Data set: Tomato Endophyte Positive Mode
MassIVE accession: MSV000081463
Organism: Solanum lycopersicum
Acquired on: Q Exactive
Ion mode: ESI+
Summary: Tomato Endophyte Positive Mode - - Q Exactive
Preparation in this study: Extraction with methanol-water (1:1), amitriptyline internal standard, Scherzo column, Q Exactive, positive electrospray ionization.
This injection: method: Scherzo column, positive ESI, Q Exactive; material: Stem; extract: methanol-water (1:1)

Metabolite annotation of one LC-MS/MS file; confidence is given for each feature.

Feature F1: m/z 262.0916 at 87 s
# Intense
81.0336 [C5H5O+], 84.0445 [C4H6NO+], 97.0284 [C5H5O2+], 180.0655 [C9H10NO3+ loss of CH6O4], 216.0874 [C9H14NO5+ loss of CH2O2], 216.1229, 226.0711 [C10H12NO5+ loss of 2 H2O], 244.0815 [C10H14NO6+ loss of H2O], 244.1179, 262.0920 [C10H16NO7+ (precursor)]
Annotation: Ion formula C10H16NO7+; adduct and structure open.

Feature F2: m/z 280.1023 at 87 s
# Intense
81.0337 [C5H5O+], 84.0445 [C4H6NO+], 97.0284 [C5H5O2+], 180.0656 [C9H10NO3+], 216.0872 [C9H14NO5+ loss of CH2O2 + H2O], 216.1229, 226.0711 [C10H12NO5+ loss of 3 H2O], 244.0815 [C10H14NO6+ loss of 2 H2O], 262.0920 [C10H16NO7+ loss of H2O], 262.1281
Annotation: C10H18NO8+; most likely C10H17NO8 as [M+H]+. No structure assigned.
Structure candidates for C10H17NO8 [M+H]+, most likely first: 7% O=C(O)CCC(NCC1(O)OCC(O)C1O)C(=O)O (in silico); 4% O=C(O)CCC(NCC(=O)C(O)C(O)CO)C(=O)O (in silico); 4% NC(CCC(=O)O)C(=O)OCC1OC(O)C(O)C1O; 85% other

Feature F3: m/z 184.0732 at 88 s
# Intense
86.0965 [C5H12N+ loss of H3PO4], 124.9998 [C2H6O4P+ loss of C3H9N], 184.0734 [C5H15NO4P+ (precursor)]
# Moderate
98.9841 [H4O4P+ loss of C5H11N]
# Faint
71.0732, 104.1071 [C5H14NO+ choline], 138.0913, 142.0497, 161.0098, 166.0498
Annotation: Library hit: Phosphocholine; C5H15NO4P; [M]+; C[N+](C)(C)CCOP(=O)(O)O.

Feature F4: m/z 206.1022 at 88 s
# Intense
84.0445 [C4H6NO+], 96.0807 [C6H10N+], 124.0757 [C7H10NO+ loss of CH6O4], 142.0862 [C7H12NO2+ loss of CH2O2 + H2O], 160.0968 [C7H14NO3+ loss of CH2O2], 170.0811 [C8H12NO3+ loss of 2 H2O], 206.1023 [C8H16NO5+ (precursor)]
# Moderate
85.0285 [C4H5O2+], 102.0549 [C4H8NO2+], 188.0916 [C8H14NO4+ loss of H2O]
Annotation: C8H16NO5+; most likely C8H15NO5 as [M+H]+. No structure assigned.

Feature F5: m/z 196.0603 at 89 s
# Intense
122.0600 [C7H8NO+ loss of C2H2O3], 150.0549 [C8H8NO2+ loss of CH2O2], 168.0655 [C8H10NO3+ loss of CO], 196.0603 [C9H10NO4+ (precursor)]
# Moderate
84.0444 [C4H6NO+], 94.0651 [C6H8N+], 140.0705 [C7H10NO2+ loss of C2O2]
# Faint
80.0496, 94.0287, 190.9528
Annotation: Ion formula C9H10NO4+; adduct and structure open.

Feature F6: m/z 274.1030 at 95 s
# Intense
125.0710 [C6H9N2O+], 169.0608 [C7H9N2O3+], 171.0764 [C7H11N2O3+], 199.0713 [C8H11N2O4+ loss of C2H5NO2], 274.1031 [C10H16N3O6+ (precursor)]
# Moderate
145.0608 [C5H9N2O3+], 153.0659 [C7H9N2O2+], 181.0608 [C8H9N2O3+ loss of C2H7NO3]
# Faint
107.0603 [C6H7N2+], 135.0552
Annotation: C10H16N3O6+; most likely C10H15N3O6 as [M+H]+. No structure assigned.

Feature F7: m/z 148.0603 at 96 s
# Intense
84.0445 [C4H6NO+ loss of CH2O2 + H2O]
# Moderate
102.0550 [C4H8NO2+ loss of CH2O2], 130.0499 [C5H8NO3+ loss of H2O]
# Faint
85.0285 [C4H5O2+ loss of CH5NO2], 97.0076, 107.9505, 125.9610, 130.0290, 130.9665, 148.0603 [C5H10NO4+ (precursor)]
Annotation: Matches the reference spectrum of glutamic acid. Formula C5H9NO4, ion [M+H]+, structure C(=O)(O)C(N)CCC(=O)O.

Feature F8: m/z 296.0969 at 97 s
# Intense
88.0393 [C3H6NO2+], 97.0284 [C5H5O2+], 134.0447 [C4H8NO4+], 146.0448 [C5H8NO4+], 194.0448 [C9H8NO4+], 212.0554 [C9H10NO5+ loss of CH8O4], 260.0762 [C10H14NO7+ loss of 2 H2O], 278.0866 [C10H16NO8+ loss of H2O]
# Moderate
127.0389 [C6H7O3+], 143.0577
Annotation: C10H18NO9+; most likely C10H17NO9 as [M+H]+. No structure assigned.
Structure candidates for C10H17NO9 [M+H]+, most likely first: 27% O=C(O)CC(NCC(=O)C(O)C(O)C(O)CO)C(=O)O; 6% O=C(O)CC(NCC1(O)OC(CO)C(O)C1O)C(=O)O; 67% other

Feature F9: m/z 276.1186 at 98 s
# Intense
84.0445 [C4H6NO+], 130.0499 [C5H8NO3+], 147.0764 [C5H11N2O3+]
# Moderate
101.0709 [C4H9N2O+], 168.0656 [C8H10NO3+], 276.1183 [C10H18N3O6+ (precursor)]
# Faint
102.0549 [C4H8NO2+], 213.0869 [C9H13N2O4+ loss of CH5NO2], 230.1386, 241.0819 [C10H13N2O5+ loss of H2O + NH3]
Annotation: Putatively gamma-Glutamylglutamine (C10H17N3O6, [M+H]+): NC(=O)CCC(NC(=O)CCC(N)C(=O)O)C(=O)O The isomer Glu-Gln (NC(=O)CCC(NC(=O)C(N)CCC(=O)O)C(=O)O) fits about as well.

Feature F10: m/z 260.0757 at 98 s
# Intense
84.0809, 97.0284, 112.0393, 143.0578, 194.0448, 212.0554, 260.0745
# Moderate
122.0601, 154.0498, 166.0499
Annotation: Not annotated.

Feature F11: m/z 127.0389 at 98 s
# Intense
81.0336 [C5H5O+ loss of CH2O2], 109.0284 [C6H5O2+ loss of H2O], 127.0391 [C6H7O3+ (precursor)]
# Moderate
71.0494 [C4H7O+ loss of C2O2], 83.0073, 97.0284 [C5H5O2+ loss of CH2O], 99.0441 [C5H7O2+ loss of CO], 104.0124, 110.0237, 113.0177
Annotation: Ion formula C6H7O3+; adduct and structure open.

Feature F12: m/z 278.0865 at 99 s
# Intense
97.0284 [C5H5O2+], 112.0393 [C5H6NO2+], 134.0447 [C4H8NO4+], 143.0577, 146.0448 [C5H8NO4+], 194.0448 [C9H8NO4+ loss of CH8O4], 212.0553 [C9H10NO5+ loss of CH6O3], 260.0761 [C10H14NO7+ loss of H2O], 278.0867 [C10H16NO8+ (precursor)]
# Moderate
88.0393 [C3H6NO2+]
Annotation: Ion formula C10H16NO8+; adduct and structure open.

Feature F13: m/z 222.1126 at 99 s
# Intense
91.0542 [C7H7+], 119.0491 [C8H7O+], 135.0440 [C8H7O2+ loss of C4H9NO], 178.1226 [C11H16NO+ loss of CO2], 222.1126 [C12H16NO3+ (precursor)]
# Moderate
107.0491 [C7H7O+], 118.0412 [C8H6O+•], 163.0390 [C9H7O3+ loss of C3H9N]
# Faint
134.9962, 204.0868
Annotation: Ion formula C12H16NO3+; adduct and structure open.

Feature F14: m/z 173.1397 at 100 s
# Intense
113.1073 [C6H13N2+ loss of CH4N2O], 114.0913 [C6H12NO+ loss of CH5N3], 156.1132 [C7H14N3O+ loss of NH3], 173.1398 [C7H17N4O+ (precursor)]
# Moderate
72.0810, 115.0866 [C5H11N2O+ loss of C2H6N2], 131.1179 [C6H15N2O+ loss of CH2N2]
# Faint
72.0446, 90.9478, 128.9508
Annotation: [M+H]+ of C7H16N4O. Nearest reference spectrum Acetylagmatine, CC(=O)NCCCCN=C(N)N; the fit is partial, so an isomer is as likely.

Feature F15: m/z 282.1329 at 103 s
# Intense
84.0445 [C4H6NO+], 121.0648 [C8H9O+], 282.1331 [C14H20NO5+ (precursor)]
# Moderate
93.0699 [C7H9+], 130.0499 [C5H8NO3+], 150.0913 [C9H12NO+], 162.0762 [C6H12NO4+], 223.0714
# Faint
96.0444 [C5H6NO+], 103.0540
Annotation: Ion formula C14H20NO5+; adduct and structure open.

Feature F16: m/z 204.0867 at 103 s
# Intense
84.0445 [C4H6NO+], 114.0549 [C5H8NO2+ loss of C3H6O3], 126.0549 [C6H8NO2+ loss of C2H6O3], 138.0549 [C7H8NO2+ loss of CH6O3], 144.0656 [C6H10NO3+ loss of C2H4O2], 204.0864 [C8H14NO5+ (precursor)]
# Moderate
73.0286 [C3H5O2+], 96.0443 [C5H6NO+], 158.0812 [C7H12NO3+ loss of CH2O2], 186.0760 [C8H12NO4+ loss of H2O]
Annotation: Ion formula C8H14NO5+; adduct and structure open.

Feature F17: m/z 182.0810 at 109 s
# Intense
119.0491 [C8H7O+ loss of CH5NO2], 123.0440 [C7H7O2+ loss of C2H5NO], 136.0757 [C8H10NO+ loss of CH2O2], 165.0546 [C9H9O3+ loss of NH3]
# Moderate
91.0542 [C7H7+ loss of C2H5NO3], 95.0491 [C6H7O+ loss of C3H5NO2], 147.0440 [C9H7O2+ loss of H2O + NH3]
# Faint
182.0809 [C9H12NO3+ (precursor)]
Annotation: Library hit: Tyrosine; C9H11NO3; [M+H]+; Oc1ccc(CC(N)C(=O)O)cc1.

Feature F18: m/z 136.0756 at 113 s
# Intense
91.0542 [C7H7+ loss of CH3NO], 119.0492 [C8H7O+ loss of NH3], 136.0757 [C8H10NO+ (precursor)]
# Faint
72.9374, 90.9476, 107.0491, 109.0648, 118.0651 [C8H8N+ loss of H2O], 125.9610
Annotation: Ion formula C8H10NO+; adduct and structure open. May be an in-source fragment.

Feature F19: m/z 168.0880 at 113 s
# Intense
126.0661 [C5H8N3O+ loss of CH2N2], 151.0615 [C6H7N4O+ loss of NH3], 168.0881 [C6H10N5O+ (precursor)]
# Moderate
116.9661, 142.9818, 144.9583, 144.9974
# Faint
108.0444, 124.0504, 162.9689
Annotation: C6H10N5O+; most likely C6H9N5O as [M+H]+. No structure assigned. Likely class: Diazines.

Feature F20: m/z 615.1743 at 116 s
# Intense
307.0993 [C10H20NaO9+], 615.1749 [C21H36NaO19+ (precursor)]
# Moderate
439.1418 [C15H28NaO13+]
# Faint
175.0582 [C5H12NaO5+], 331.0641 [C11H16NaO10+], 463.1066, 481.1520
Annotation: C21H36NaO19+; most likely C21H36O19 as [M+Na]+. No structure assigned.

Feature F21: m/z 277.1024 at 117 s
# Intense
84.0445 [C4H6NO+], 102.0549 [C4H8NO2+], 130.0499 [C5H8NO3+], 148.0604 [C5H10NO4+]
# Moderate
168.0657 [C8H10NO3+], 214.0710 [C9H12NO5+ loss of CH5NO2], 231.1420, 259.1363, 260.0762 [C10H14NO7+ loss of NH3], 277.1058 [C10H17N2O7+ (precursor)]
Annotation: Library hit: .gamma.-Glutamyl-L-glutamic Acid; C10H16N2O7; [M+H]+; NC(CCC(=O)NC(CCC(=O)O)C(=O)O)C(=O)O.

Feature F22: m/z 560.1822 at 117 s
# Intense
126.0550 [C6H8NO2+], 138.0549 [C7H8NO2+], 204.0868 [C8H14NO5+]
# Moderate
84.0445 [C4H6NO+], 96.0444 [C5H6NO+], 98.0601 [C5H8NO+], 144.0656 [C6H10NO3+], 168.0656 [C8H10NO3+], 186.0761 [C8H12NO4+]
# Faint
109.0281
Annotation: Ion formula C20H34NO17+; adduct and structure open. Likely class: Organooxygen compounds.

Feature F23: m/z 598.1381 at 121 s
# Intense
162.0761 [C6H12NO4+], 261.0367 [C6H14O9P+]
# Moderate
72.0447 [C3H6NO+], 81.0336 [C5H5O+], 84.0445 [C4H6NO+], 98.9842 [H4O4P+], 109.0284 [C6H5O2+], 127.0388 [C6H7O3+], 144.0654 [C6H10NO3+], 163.0600 [C6H11O5+]
Annotation: Ion formula C18H33NO19P+; adduct and structure open.

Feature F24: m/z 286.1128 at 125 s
# Intense
75.0443 [C3H7O2+], 93.0546 [C3H9O3+], 141.0182 [C6H5O4+]
# Moderate
70.0654, 85.0286 [C4H5O2+], 95.0128 [C5H3O2+], 159.0290 [C6H7O5+], 169.1338, 197.1282, 251.0758 [C9H15O8+ loss of H2O + NH3]
Annotation: Ion formula C9H20NO9+; adduct and structure open.

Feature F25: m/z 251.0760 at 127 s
# Intense
75.0443 [C3H7O2+], 93.0547 [C3H9O3+]
# Moderate
73.0288 [C3H5O2+], 85.0284 [C4H5O2+], 103.0390 [C4H7O3+]
# Faint
101.0234, 131.0340, 141.0184, 159.0290, 251.0751 [C9H15O8+ (precursor)]
Annotation: Tentative composition C9H15O8+.
Structure candidates for C9H14O8 [M+H]+, most likely first: 19% O=C1OC(C(O)CO)C(OCC(O)CO)=C1O; 12% O=C1OC(C(O)CO)C(O)=C1OCC(O)CO; 5% O=C1OC(C(CO)OCC(O)CO)C(O)=C1O; 64% other

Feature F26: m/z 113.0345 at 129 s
# Intense
70.0290 [C3H4NO+ loss of HNCO], 96.0080 [C4H2NO2+ loss of NH3], 113.0345 [C4H5N2O2+ (precursor)]
# Moderate
71.9296
# Faint
71.9405, 72.9374, 89.9508, 90.9477, 95.0240 [C4H3N2O+ loss of H2O], 108.9582
Annotation: [M+H]+, C4H4N2O2, O=c1cc[nH]c(=O)[nH]1, Uracil [level 2]

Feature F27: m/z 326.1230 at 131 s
# Intense
97.0284 [C5H5O2+], 119.0492 [C8H7O+], 123.0441 [C7H7O2+], 136.0756 [C8H10NO+], 148.0756 [C9H10NO+], 165.0546 [C9H9O3+], 182.0810 [C9H12NO3+], 280.1175 [C14H18NO5+ loss of CH2O2], 308.1123 [C15H18NO6+ loss of H2O], 326.1236 [C15H20NO7+ (precursor)]
Annotation: Ion formula C15H20NO7+; adduct and structure open.

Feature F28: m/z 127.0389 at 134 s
# Intense
81.0337 [C5H5O+ loss of CH2O2], 109.0284 [C6H5O2+ loss of H2O], 127.0391 [C6H7O3+ (precursor)]
# Moderate
71.0494 [C4H7O+ loss of C2O2], 99.0441 [C5H7O2+ loss of CO], 110.0236
# Faint
85.0284 [C4H5O2+ loss of C2H2O], 113.0178, 116.9729, 116.9858
Annotation: Ion formula C6H7O3+; adduct and structure open.

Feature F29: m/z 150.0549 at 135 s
# Intense
94.0651 [C6H8N+ loss of C2O2], 122.0600 [C7H8NO+ loss of CO], 150.0550 [C8H8NO2+ (precursor)]
# Moderate
99.0032, 106.0651 [C7H8N+ loss of CO2], 116.9661, 122.0192
# Faint
90.9033, 95.0491 [C6H7O+ loss of C2HNO], 125.9613
Annotation: Ion formula C8H8NO2+; adduct and structure open. May be an in-source fragment.

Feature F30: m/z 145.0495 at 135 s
# Intense
71.0494 [C4H7O+ loss of C2H2O3], 99.0440 [C5H7O2+ loss of CH2O2], 121.9661, 122.0192
# Moderate
81.0337 [C5H5O+ loss of CH2O2 + H2O], 85.0284 [C4H5O2+ loss of C2H4O2], 97.0076, 100.0756, 127.0390 [C6H7O3+ loss of H2O], 145.0495 [C6H9O4+ (precursor)]
Annotation: Ion formula C6H9O4+; adduct and structure open.

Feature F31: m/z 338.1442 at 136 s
# Intense
84.0445 [C4H6NO+], 85.0285 [C4H5O2+], 97.0284 [C5H5O2+], 130.0499 [C5H8NO3+], 130.0862 [C6H12NO2+], 176.0917 [C7H14NO4+], 254.1023 [C12H16NO5+ loss of CH8O4], 302.1227 [C13H20NO7+ loss of 2 H2O], 320.1339 [C13H22NO8+ loss of H2O]
# Moderate
208.0606 [C10H10NO4+]
Annotation: C13H24NO9+; most likely C13H23NO9 as [M+H]+. No structure assigned.
Structure candidates for C13H23NO9 [M+H]+, most likely first: 15% CCOC(=O)CCC(NCC(=O)C(O)C(O)C(O)CO)C(=O)O (in silico); 85% other

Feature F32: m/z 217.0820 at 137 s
# Intense
72.0811 [C4H10N+], 102.0550 [C4H8NO2+], 143.0815 [C6H11N2O2+ loss of C2H2O3], 189.0870 [C7H13N2O4+ loss of CO]
# Moderate
70.0655 [C4H8N+], 171.0764 [C7H11N2O3+ loss of CH2O2], 217.0822 [C8H13N2O5+ (precursor)]
# Faint
114.0551, 130.0739, 145.0969
Annotation: C8H13N2O5+; most likely C8H12N2O5 as [M+H]+. No structure assigned.
Structure candidates, most likely first: 19% 2-[4-(carboxymethyl)-3-oxopiperazin-1-yl]acetic acid, O=C(O)CN1CCN(CC(=O)O)C(=O)C1 as [M+H]+; 13% Ethylenediaminetriacetic acid, O=C(O)CNCCN(CC(=O)O)CC(=O)O as [M+H-H2O]+; 3% CC(C(=O)O)N1CC(C(=O)O)NCC1=O as [M+H]+ (in silico); 65% other

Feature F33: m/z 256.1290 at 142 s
# Intense
114.0550 [C5H8NO2+], 155.0815 [C7H11N2O2+], 256.1292 [C11H18N3O4+ (precursor)]
# Moderate
83.0605 [C4H7N2+], 86.0601 [C4H8NO+], 97.0761 [C5H9N2+], 113.0233 [C5H5O3+], 127.0501 [C5H7N2O2+], 127.0866 [C6H11N2O+]
# Faint
99.0919
Annotation: Ion formula C11H18N3O4+; adduct and structure open.

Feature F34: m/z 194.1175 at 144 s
# Intense
135.0440 [C8H7O2+ loss of C3H9N], 194.1176 [C11H16NO2+ (precursor)]
# Moderate
107.0492 [C7H7O+ loss of C4H9NO]
# Faint
113.9633, 121.0646, 170.9757, 177.1102, 184.9568, 188.9246
Annotation: Ion formula C11H16NO2+; adduct and structure open.

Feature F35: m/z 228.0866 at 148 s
# Intense
154.0499 [C7H8NO3+ loss of C3H6O2], 228.0864 [C10H14NO5+ (precursor)]
# Moderate
80.0497 [C5H6N+], 110.0601 [C6H8NO+], 126.0549 [C6H8NO2+], 138.0549 [C7H8NO2+ loss of C3H6O3], 138.0913 [C8H12NO+ loss of C2H2O4], 164.0706 [C9H10NO2+ loss of CH2O2 + H2O], 180.0654 [C9H10NO3+ loss of CH4O2], 210.0760 [C10H12NO4+ loss of H2O]
Annotation: Ion formula C10H14NO5+; adduct and structure open.

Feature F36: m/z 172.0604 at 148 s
# Intense
98.0601 [C5H8NO+ loss of C2H2O3], 126.0550 [C6H8NO2+ loss of CH2O2]
# Moderate
70.0655 [C4H8N+], 107.9504, 125.9610, 130.9664, 148.9770, 172.0604 [C7H10NO4+ (precursor)]
# Faint
72.0445, 89.0710
Annotation: Ion formula C7H10NO4+; adduct and structure open.
Structure candidates, most likely first: 30% N-acetyl-dl-glutamic acid, CC(=O)NC(CCC(=O)O)C(=O)O as [M+H-H2O]+; 9% 2-[formyl(methyl)amino]pentanedioic acid, CN(C=O)C(CCC(=O)O)C(=O)O as [M+H-H2O]+; 6% 4-(1-carboxyethylamino)-4-oxobutanoic acid, CC(NC(=O)CCC(=O)O)C(=O)O as [M+H-H2O]+; 4% 2,3,4,5-tetrahydrodipicolinic acid, O=C(O)C1=NC(C(=O)O)CCC1 as [M+H]+; 51% other

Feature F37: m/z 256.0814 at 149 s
# Intense
97.0284 [C5H5O2+], 114.0551 [C5H8NO2+], 155.0815
# Moderate
84.0445 [C4H6NO+], 124.0393 [C6H6NO2+], 130.0498 [C5H8NO3+], 142.0497 [C6H8NO3+], 150.0548 [C8H8NO2+], 238.0711 [C11H12NO5+ loss of H2O], 256.0813 [C11H14NO6+ (precursor)]
Annotation: Ion formula C11H14NO6+; adduct and structure open. Likely class: Carboxylic acids and derivatives.

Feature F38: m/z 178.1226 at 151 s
# Intense
91.0542 [C7H7+ loss of C4H9NO], 119.0491 [C8H7O+ loss of C3H9N], 178.1226 [C11H16NO+ (precursor)]
# Moderate
150.0550
# Faint
125.0188, 125.9609, 161.0793
Annotation: Ion formula C11H16NO+; adduct and structure open.
Structure candidates for C11H16NO [M]+, most likely first: 12% [(E)-2-(4-hydroxyphenyl)ethenyl]-trimethylazanium, C[N+](C)(C)C=Cc1ccc(O)cc1; 10% trimethyl(phenacyl)azanium, C[N+](C)(C)CC(=O)c1ccccc1; 6% trimethyl-(4-methylbenzoyl)azanium, Cc1ccc(C(=O)[N+](C)(C)C)cc1; 5% (2-formylphenyl)methyl-trimethylazanium, C[N+](C)(C)Cc1ccccc1C=O; 67% other
